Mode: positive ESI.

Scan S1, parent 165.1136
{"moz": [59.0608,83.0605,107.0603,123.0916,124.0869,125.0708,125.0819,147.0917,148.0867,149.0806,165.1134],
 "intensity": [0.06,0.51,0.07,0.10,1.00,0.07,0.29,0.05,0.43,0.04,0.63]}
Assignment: The ion is C8H13N4+. Confidence 1.00. It comes off at 12.2 min.
Annotated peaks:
59.0608 C2H7N2+
83.0605 C4H7N2+
107.0603 C6H7N2+
123.0916 C7H11N2+
124.0869 C6H10N3+
125.0819 C5H9N4+
148.0867 C8H10N3+
165.1134 C8H13N4+ (precursor)

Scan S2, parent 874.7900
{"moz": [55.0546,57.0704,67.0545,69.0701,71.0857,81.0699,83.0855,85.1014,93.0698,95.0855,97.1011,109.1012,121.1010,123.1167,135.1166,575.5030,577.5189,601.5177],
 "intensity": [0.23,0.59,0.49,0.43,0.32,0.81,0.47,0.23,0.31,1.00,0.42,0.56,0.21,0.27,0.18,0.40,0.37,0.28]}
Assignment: Level 3: TG 52:3 | C55H100O6 | [M+NH4]+. It comes off at 12.3 min.
Annotated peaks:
55.0546 C4H7+
57.0704 C4H9+
67.0545 C5H7+
69.0701 C5H9+
71.0857 C5H11+
81.0699 C6H9+
83.0855 C6H11+
85.1014 C6H13+
93.0698 C7H9+
95.0855 C7H11+
97.1011 C7H13+
109.1012 C8H13+
121.1010 C9H13+
123.1167 C9H15+
135.1166 C10H15+
575.5030 C37H67O4+
577.5189 C37H69O4+
601.5177 C39H69O4+

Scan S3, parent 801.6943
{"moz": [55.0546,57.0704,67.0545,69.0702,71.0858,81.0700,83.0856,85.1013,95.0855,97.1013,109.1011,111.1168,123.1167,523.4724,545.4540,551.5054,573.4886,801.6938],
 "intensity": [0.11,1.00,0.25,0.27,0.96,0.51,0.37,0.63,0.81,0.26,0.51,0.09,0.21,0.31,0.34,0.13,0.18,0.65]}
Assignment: Best ion formula, uncertain: C49H94NaO6+. It comes off at 12.3 min.
Annotated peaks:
55.0546 C4H7+
57.0704 C4H9+
67.0545 C5H7+
69.0702 C5H9+
71.0858 C5H11+
81.0700 C6H9+
83.0856 C6H11+
85.1013 C6H13+
95.0855 C7H11+
97.1013 C7H13+
109.1011 C8H13+
111.1168 C8H15+
123.1167 C9H15+
523.4724 C33H63O4+
545.4540 C33H62NaO4+
551.5054 C35H67O4+
801.6938 C49H94NaO6+ (precursor)

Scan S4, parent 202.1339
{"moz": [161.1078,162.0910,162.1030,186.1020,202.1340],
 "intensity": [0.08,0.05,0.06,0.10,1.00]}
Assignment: The ion is C12H16N3+. Confidence 0.99. It comes off at 12.3 min.
Annotated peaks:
161.1078 C10H13N2+
162.1030 C9H12N3+
186.1020 C11H12N3+
202.1340 C12H16N3+ (precursor)

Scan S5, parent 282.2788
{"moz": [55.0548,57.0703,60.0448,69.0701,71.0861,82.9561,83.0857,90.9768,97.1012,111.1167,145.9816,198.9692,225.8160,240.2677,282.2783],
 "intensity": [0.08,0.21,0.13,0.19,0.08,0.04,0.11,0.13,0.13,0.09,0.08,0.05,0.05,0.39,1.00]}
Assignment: The ion is C18H36NO+. Confidence 1.00. It comes off at 12.3 min.
Ranked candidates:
13% CCCCCCC=CCCCCCCCCNC(C)=O as [M+H]+ (in silico)
8% N-[(2S,3R)-3-hydroxyhexadecan-2-yl]acetamide, CCCCCCCCCCCCCC(O)C(C)NC(C)=O as [M+H-H2O]+
79% something else
Annotated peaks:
55.0548 C4H7+
57.0703 C4H9+
60.0448 C2H6NO+
69.0701 C5H9+
71.0861 C5H11+
83.0857 C6H11+
97.1012 C7H13+
111.1167 C8H15+
240.2677 C16H34N+
282.2783 C18H36NO+ (precursor)

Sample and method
Instrument: Q Exactive
Method: C18 RP-UHPLC positive, Q Exactive
Run type: blank
Data set: cheese cultures - Jan 2018
MassIVE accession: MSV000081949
